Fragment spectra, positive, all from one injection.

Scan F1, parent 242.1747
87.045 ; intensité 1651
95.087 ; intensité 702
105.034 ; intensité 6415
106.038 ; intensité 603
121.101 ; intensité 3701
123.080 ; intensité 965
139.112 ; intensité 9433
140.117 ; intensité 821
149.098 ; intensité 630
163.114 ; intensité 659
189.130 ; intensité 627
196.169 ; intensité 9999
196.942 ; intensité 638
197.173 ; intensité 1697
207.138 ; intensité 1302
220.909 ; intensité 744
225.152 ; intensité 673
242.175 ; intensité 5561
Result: Composition C13H24NO3+; not identified further. Confidence 0.97. Retention time: 133 s.
Peak formulas, by exact mass: m/z 87.045 C4H7O2+ | m/z 105.034 C7H5O+ | m/z 123.080 C8H11O+ | m/z 139.112 C9H15O+ | m/z 196.169 C12H22NO+ loss of CH2O2 | m/z 207.138 C13H19O2+ loss of H2O + NH3 | m/z 242.175 precursor

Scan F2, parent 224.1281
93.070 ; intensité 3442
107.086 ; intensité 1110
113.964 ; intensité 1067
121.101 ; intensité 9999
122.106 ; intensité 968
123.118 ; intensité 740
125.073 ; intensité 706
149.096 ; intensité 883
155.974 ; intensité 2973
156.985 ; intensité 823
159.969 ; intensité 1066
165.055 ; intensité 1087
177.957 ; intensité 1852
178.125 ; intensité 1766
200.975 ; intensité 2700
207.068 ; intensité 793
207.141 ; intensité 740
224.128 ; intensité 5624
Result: Composition C12H18NO3+; not identified further. Class: Carboxylic acids and derivatives. Confidence 0.99. Retention time: 135 s.
Peak formulas, by exact mass: m/z 93.070 C7H9+ | m/z 107.086 C8H11+ | m/z 149.096 C10H13O+ loss of C2H5NO2 | m/z 165.055 C9H9O3+ loss of C3H9N | m/z 224.128 precursor

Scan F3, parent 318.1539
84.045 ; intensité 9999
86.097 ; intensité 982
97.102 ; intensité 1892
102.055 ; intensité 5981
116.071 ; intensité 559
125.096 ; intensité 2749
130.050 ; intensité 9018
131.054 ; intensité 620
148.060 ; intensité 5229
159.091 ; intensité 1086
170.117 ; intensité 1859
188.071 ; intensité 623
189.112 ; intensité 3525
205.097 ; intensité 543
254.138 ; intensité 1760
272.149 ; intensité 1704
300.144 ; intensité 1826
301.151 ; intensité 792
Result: C14H24NO7+; most likely C14H23NO7 as [M+H]+. No structure assigned. Class: Carboxylic acids and derivatives. Confidence 0.99. Retention time: 140 s.
Peak formulas, by exact mass: m/z 84.045 C4H6NO+ | m/z 86.097 C5H12N+ | m/z 97.102 C7H13+ | m/z 102.055 C4H8NO2+ | m/z 116.071 C5H10NO2+ | m/z 125.096 C8H13O+ | m/z 130.050 C5H8NO3+ | m/z 148.060 C5H10NO4+ | m/z 170.117 C9H16NO2+ | m/z 188.071 C11H10NO2+ | m/z 189.112 C9H17O4+ | m/z 254.138 C13H20NO4+ loss of CH2O2 + H2O | m/z 272.149 C13H22NO5+ loss of CH2O2 | m/z 300.144 C14H22NO6+ loss of H2O
Structure candidates for C14H23NO7 [M+H]+, most likely first: O=C(O)CCCCCCCC(=O)NC(CCC(=O)O)C(=O)O (in silico), p=0.22 | none of these, p=0.78

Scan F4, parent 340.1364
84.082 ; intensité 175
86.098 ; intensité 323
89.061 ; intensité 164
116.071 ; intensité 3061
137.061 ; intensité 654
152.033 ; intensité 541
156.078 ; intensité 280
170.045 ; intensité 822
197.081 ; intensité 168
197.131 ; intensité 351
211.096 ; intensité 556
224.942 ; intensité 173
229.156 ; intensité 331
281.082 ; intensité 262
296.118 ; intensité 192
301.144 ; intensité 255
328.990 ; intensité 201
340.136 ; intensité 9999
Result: C14H23NNaO7+; most likely C14H23NO7 as [M+Na]+. No structure assigned. Class: Carboxylic acids and derivatives. This ion alone may not settle the call. Confidence 0.93. Retention time: 140 s.
Peak formulas, by exact mass: m/z 116.071 C5H10NO2+ | m/z 137.061 C8H9O2+ | m/z 156.078 C9H11NNa+ | m/z 170.045 C7H8NO4+ | m/z 197.081 C10H13O4+ | m/z 211.096 C11H15O4+ | m/z 340.136 precursor

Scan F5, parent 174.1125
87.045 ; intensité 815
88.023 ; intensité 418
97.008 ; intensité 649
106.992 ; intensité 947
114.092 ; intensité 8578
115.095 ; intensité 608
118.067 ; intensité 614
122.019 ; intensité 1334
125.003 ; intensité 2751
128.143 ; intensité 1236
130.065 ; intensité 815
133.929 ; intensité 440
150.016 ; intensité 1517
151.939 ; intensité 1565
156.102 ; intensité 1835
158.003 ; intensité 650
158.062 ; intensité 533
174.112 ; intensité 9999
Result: C8H16NO3+; most likely C8H15NO3 as [M+H]+. No structure assigned. Confidence 0.92. Retention time: 141 s.
Peak formulas, by exact mass: m/z 87.045 C4H7O2+ loss of C4H9NO | m/z 114.092 C6H12NO+ loss of C2H4O2 | m/z 156.102 C8H14NO2+ loss of H2O | m/z 174.112 precursor
Structure candidates for C8H15NO3 [M+H]+, most likely first: 6-Acetamidohexanoic acid, CC(=O)NCCCCCC(=O)O, p=0.36 | none of these, p=0.64

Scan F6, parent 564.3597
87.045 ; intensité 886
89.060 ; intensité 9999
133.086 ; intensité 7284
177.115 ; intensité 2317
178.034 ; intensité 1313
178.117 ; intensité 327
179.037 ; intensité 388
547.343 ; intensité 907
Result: Composition C24H54NO13+; not identified further. Class: Organooxygen compounds. Confidence 1.00. Retention time: 143 s.
Peak formulas, by exact mass: m/z 89.060 C4H9O2+ | m/z 133.086 C6H13O3+ | m/z 177.115 C11H15NO+• | m/z 178.034 C5H8NO6+

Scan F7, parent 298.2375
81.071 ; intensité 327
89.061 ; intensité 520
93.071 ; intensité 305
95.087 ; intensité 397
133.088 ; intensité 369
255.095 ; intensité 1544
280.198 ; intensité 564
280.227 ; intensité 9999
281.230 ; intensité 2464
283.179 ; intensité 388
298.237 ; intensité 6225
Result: C17H32NO3+; most likely C17H31NO3 as [M+H]+. No structure assigned. Confidence 0.92. Retention time: 144 s.
Peak formulas, by exact mass: m/z 280.227 C17H30NO2+ loss of H2O | m/z 298.237 precursor

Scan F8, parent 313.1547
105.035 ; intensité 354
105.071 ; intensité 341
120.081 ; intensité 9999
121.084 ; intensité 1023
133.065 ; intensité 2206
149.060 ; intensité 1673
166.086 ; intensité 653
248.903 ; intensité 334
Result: Formula C18H20N2O3, ion [M+H]+. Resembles Phe-Phe (NC(Cc1ccccc1)C(=O)NC(Cc1ccccc1)C(=O)O) but not peak for peak; possibly an isomer. (Organic acids and derivatives / Carboxylic acids and derivatives). Retention time: 145 s.
Peak formulas, by exact mass: m/z 120.081 C8H10N+ | m/z 166.086 C9H12NO2+

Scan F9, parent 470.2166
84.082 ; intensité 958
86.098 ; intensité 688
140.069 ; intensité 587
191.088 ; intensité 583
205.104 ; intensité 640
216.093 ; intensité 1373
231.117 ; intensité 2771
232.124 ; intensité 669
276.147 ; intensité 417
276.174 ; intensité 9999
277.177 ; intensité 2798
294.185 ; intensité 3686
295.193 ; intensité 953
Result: C26H32NO7+; most likely C26H31NO7 as [M+H]+. No structure assigned. Class: Organooxygen compounds. Confidence 0.92. Retention time: 148 s.
Peak formulas, by exact mass: m/z 231.117 C18H15+ | m/z 276.174 C20H22N+ | m/z 294.185 C20H24NO+
Structure candidates for C26H31NO7 [M+H]+, most likely first: CN(C)CCC=C1c2ccccc2CC(OC2OC(C(=O)O)C(O)C(O)C2O)c2ccccc21 (in silico), p=0.18 | C[N+](C)(CCC=C1c2ccccc2CC(O)c2ccccc21)C1OC(C(=O)[O-])C(O)C(O)C1O, p=0.09 | none of these, p=0.73

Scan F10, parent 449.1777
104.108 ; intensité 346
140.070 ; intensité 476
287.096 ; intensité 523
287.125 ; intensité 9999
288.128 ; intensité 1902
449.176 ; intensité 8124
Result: C21H30NaO9+; most likely C21H30O9 as [M+Na]+. No structure assigned. Confidence 0.92. Retention time: 150 s.
Peak formulas, by exact mass: m/z 287.125 C15H20NaO4+ | m/z 449.176 precursor

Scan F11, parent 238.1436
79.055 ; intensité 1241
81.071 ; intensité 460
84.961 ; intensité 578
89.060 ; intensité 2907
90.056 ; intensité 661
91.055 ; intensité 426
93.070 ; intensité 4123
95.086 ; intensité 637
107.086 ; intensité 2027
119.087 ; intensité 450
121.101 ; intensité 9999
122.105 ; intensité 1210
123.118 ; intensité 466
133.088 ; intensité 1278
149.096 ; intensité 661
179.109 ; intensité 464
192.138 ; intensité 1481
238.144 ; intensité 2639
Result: Composition C13H20NO3+; not identified further. Confidence 0.99. Retention time: 151 s.
Peak formulas, by exact mass: m/z 79.055 C6H7+ | m/z 93.070 C7H9+ | m/z 95.086 C7H11+ | m/z 107.086 C8H11+ | m/z 149.096 C10H13O+ loss of C3H7NO2 | m/z 192.138 C12H18NO+ loss of CH2O2 | m/z 238.144 precursor

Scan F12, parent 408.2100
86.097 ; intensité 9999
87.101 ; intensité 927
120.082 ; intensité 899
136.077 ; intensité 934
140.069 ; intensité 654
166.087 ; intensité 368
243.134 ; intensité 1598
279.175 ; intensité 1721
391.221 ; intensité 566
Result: C20H30N3O6+; most likely C20H29N3O6 as [M+H]+. No structure assigned. Class: Carboxylic acids and derivatives. Confidence 0.97. Retention time: 154 s.
Peak formulas, by exact mass: m/z 86.097 C5H12N+ | m/z 243.134 C11H19N2O4+ | m/z 279.175 C18H21N3+•
Structure candidates for C20H29N3O6 [M+H]+, most likely first: CC(C)CC(NC(=O)CCC(N)C(=O)O)C(=O)NC(Cc1ccccc1)C(=O)O (in silico), p=0.20 | CCC(C)C(NC(=O)CCC(N)C(=O)O)C(=O)NC(Cc1ccccc1)C(=O)O, p=0.12 | none of these, p=0.68

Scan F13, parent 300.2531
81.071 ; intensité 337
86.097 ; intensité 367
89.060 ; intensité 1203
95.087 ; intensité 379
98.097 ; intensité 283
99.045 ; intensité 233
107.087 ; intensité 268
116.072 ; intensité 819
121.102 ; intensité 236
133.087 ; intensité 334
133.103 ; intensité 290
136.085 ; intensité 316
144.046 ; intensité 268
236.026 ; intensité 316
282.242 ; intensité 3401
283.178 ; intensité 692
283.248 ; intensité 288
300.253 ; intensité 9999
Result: Composition C17H34NO3+; not identified further. Confidence 0.98. Retention time: 154 s.
Peak formulas, by exact mass: m/z 81.071 C6H9+ | m/z 86.097 C5H12N+ | m/z 95.087 C7H11+ | m/z 98.097 C6H12N+ | m/z 99.045 C5H7O2+ | m/z 282.242 C17H32NO2+ loss of H2O | m/z 300.253 precursor
Structure candidates for C17H33NO3 [M+H]+, most likely first: CC1NC(CCCCCCCCCCC(=O)O)CCC1O, p=0.14 | methyl 10-hydroxy-11-piperidin-1-ylundecanoate, COC(=O)CCCCCCCCC(O)CN1CCCCC1, p=0.09 | none of these, p=0.77

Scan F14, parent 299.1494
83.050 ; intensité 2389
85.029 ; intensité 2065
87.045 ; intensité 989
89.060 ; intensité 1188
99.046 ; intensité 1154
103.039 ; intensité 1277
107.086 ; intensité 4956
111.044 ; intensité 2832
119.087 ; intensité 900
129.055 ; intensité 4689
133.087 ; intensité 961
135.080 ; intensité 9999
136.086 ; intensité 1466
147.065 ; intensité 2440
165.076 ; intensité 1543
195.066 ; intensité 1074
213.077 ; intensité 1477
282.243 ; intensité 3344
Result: C15H23O6+; most likely C15H22O6 as [M+H]+. No structure assigned. Confidence 0.94. Retention time: 156 s.
Peak formulas, by exact mass: m/z 83.050 C5H7O+ | m/z 85.029 C4H5O2+ | m/z 89.060 C4H9O2+ | m/z 103.039 C4H7O3+ | m/z 107.086 C8H11+ | m/z 111.044 C6H7O2+ | m/z 129.055 C6H9O3+ | m/z 135.080 C9H11O+ | m/z 147.065 C6H11O4+ | m/z 165.076 C6H13O5+ | m/z 195.066 C10H11O4+ | m/z 213.077 C10H13O5+ loss of C5H10O
Structure candidates for C15H22O6 [M+H]+, most likely first: Cc1ccc(C2OCC(O)C(C(O)C(O)CO)O2)cc1C, p=0.17 | Cc1ccc(C2OC(CO)C(O)C(C(O)CO)O2)cc1C, p=0.08 | Cc1ccc(C2OCC(O)C(C(O)C(O)CO)O2)c(C)c1, p=0.06 | none of these, p=0.69

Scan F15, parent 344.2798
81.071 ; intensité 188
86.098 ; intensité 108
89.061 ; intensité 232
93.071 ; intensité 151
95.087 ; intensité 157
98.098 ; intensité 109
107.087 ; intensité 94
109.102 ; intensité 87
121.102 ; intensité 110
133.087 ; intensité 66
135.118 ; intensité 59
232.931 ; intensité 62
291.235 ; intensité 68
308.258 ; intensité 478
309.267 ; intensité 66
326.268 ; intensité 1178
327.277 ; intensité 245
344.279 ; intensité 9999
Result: Composition C19H38NO4+; not identified further. Confidence 0.98. Retention time: 158 s.
Peak formulas, by exact mass: m/z 93.071 C7H9+ | m/z 95.087 C7H11+ | m/z 98.098 C6H12N+ | m/z 109.102 C8H13+ | m/z 308.258 C19H34NO2+ loss of 2 H2O | m/z 326.268 C19H36NO3+ loss of H2O | m/z 344.279 precursor

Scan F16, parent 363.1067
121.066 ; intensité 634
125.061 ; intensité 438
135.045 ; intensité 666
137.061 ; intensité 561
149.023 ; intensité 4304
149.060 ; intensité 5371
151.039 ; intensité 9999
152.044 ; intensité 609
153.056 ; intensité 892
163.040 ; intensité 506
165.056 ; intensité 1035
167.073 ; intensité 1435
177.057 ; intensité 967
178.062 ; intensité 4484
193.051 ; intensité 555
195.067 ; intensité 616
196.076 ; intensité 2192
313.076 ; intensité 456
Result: C18H19O8+; most likely C18H18O8 as [M+H]+. No structure assigned. Confidence 0.91. Retention time: 160 s.
Peak formulas, by exact mass: m/z 135.045 C8H7O2+ | m/z 137.061 C8H9O2+ | m/z 149.023 C8H5O3+ | m/z 149.060 C9H9O2+ | m/z 151.039 C8H7O3+ | m/z 153.056 C8H9O3+ | m/z 163.040 C9H7O3+ | m/z 178.062 C10H10O3+•
Structure candidates for C18H18O8 [M+H]+, most likely first: COc1cc(C(=O)C(CO)Oc2ccc(C(=O)O)cc2OC)ccc1O (in silico), p=0.21 | none of these, p=0.79

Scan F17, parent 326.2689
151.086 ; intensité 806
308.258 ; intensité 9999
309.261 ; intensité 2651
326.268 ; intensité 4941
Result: C19H36NO3+; most likely C19H35NO3 as [M+H]+. No structure assigned. Confidence 0.76. Retention time: 172 s.
Peak formulas, by exact mass: m/z 308.258 C19H34NO2+ loss of H2O | m/z 326.268 precursor

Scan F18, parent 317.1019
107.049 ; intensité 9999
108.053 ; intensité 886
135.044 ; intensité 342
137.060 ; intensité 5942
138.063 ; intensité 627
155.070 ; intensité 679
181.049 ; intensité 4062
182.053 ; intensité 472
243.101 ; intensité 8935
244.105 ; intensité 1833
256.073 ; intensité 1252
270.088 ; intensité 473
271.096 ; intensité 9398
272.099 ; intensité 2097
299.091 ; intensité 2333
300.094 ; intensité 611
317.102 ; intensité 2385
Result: C17H17O6+; most likely C17H16O6 as [M+H]+. No structure assigned. Confidence 1.00. Retention time: 202 s.
Peak formulas, by exact mass: m/z 107.049 C7H7O+ | m/z 137.060 C8H9O2+ | m/z 155.070 C8H11O3+ | m/z 181.049 C9H9O4+ | m/z 243.101 C15H15O3+ loss of C2H2O3 | m/z 256.073 C15H12O4+• | m/z 271.096 C16H15O4+ loss of CH2O2 | m/z 299.091 C17H15O5+ loss of H2O | m/z 317.102 precursor
Structure candidates for C17H16O6 [M+H]+, most likely first: 6-Methyl-7-O-methylaromadendrin, COc1cc2c(c(O)c1C)C(=O)C(O)C(c1ccc(O)cc1)O2, p=0.06 | COc1cc(OC)c2c(c1)OC(O)(Cc1ccc(O)cc1)C2=O (in silico), p=0.05 | UNII-2NV2ISC8M2, COc1cc(OC)c2c(c1)OC(c1ccc(O)cc1)C(O)C2=O, p=0.03 | none of these, p=0.86

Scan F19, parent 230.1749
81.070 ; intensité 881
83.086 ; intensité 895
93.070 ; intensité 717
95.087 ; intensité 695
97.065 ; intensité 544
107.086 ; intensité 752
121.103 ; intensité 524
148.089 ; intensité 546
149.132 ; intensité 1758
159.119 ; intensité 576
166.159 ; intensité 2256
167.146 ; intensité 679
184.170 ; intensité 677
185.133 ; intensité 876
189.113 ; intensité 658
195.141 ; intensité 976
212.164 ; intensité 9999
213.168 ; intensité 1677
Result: C12H24NO3+; most likely C12H23NO3 as [M+H]+. No structure assigned. Class: Fatty Acyls. Confidence 0.95. Retention time: 203 s.
Peak formulas, by exact mass: m/z 81.070 C6H9+ | m/z 83.086 C6H11+ | m/z 93.070 C7H9+ | m/z 97.065 C6H9O+ | m/z 107.086 C8H11+ | m/z 149.132 C11H17+ loss of CH7NO3 | m/z 166.159 C11H20N+ loss of CH2O2 + H2O | m/z 184.170 C11H22NO+ loss of CH2O2 | m/z 212.164 C12H22NO2+ loss of H2O
Structure candidates for C12H23NO3 [M+H]+, most likely first: 12-amino-12-oxododecanoic acid, NC(=O)CCCCCCCCCCC(=O)O (in silico), p=0.21 | none of these, p=0.79

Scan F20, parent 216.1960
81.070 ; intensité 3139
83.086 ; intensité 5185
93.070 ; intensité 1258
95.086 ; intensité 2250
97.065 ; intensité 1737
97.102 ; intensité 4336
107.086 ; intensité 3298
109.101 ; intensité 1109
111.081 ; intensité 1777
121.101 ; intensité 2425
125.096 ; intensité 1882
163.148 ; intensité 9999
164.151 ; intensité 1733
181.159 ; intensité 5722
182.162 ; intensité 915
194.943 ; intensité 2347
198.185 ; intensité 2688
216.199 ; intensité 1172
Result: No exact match. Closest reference: 3-hydroxylauric acid, CCCCCCCCCC(O)CC(=O)O ([M+H]+ 217.1798), shifted by -0.9840 (+HN -O). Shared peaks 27, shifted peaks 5. Ion C12H26NO2+, neutral C12H25NO2. Suggests O replaced by NH (such as acid to amide). Retention time: 206 s.
Peak formulas, by exact mass: m/z 81.070 C6H9+ | m/z 83.086 C6H11+ | m/z 93.070 C7H9+ | m/z 95.086 C7H11+ | m/z 97.065 C6H9O+ | m/z 97.102 C7H13+ | m/z 107.086 C8H11+ | m/z 109.101 C8H13+ | m/z 111.081 C7H11O+ | m/z 163.148 C12H19+ loss of 2 H2O + NH3 | m/z 181.159 C12H21O+ loss of H2O + NH3 | m/z 198.185 C12H24NO+ loss of H2O

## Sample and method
Organism listed for the study: Homo sapiens
MS platform: Q Exactive
Preparation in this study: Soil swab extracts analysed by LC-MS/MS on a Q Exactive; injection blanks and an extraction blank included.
Sample metadata: material: soil beneath corpse left hip; setting: pine forest; time: 4 days since placement; treatment: corpse decomposition; health: pre rupture
Dataset: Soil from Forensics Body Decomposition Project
Tags: Corpse, Swab, Decomposition
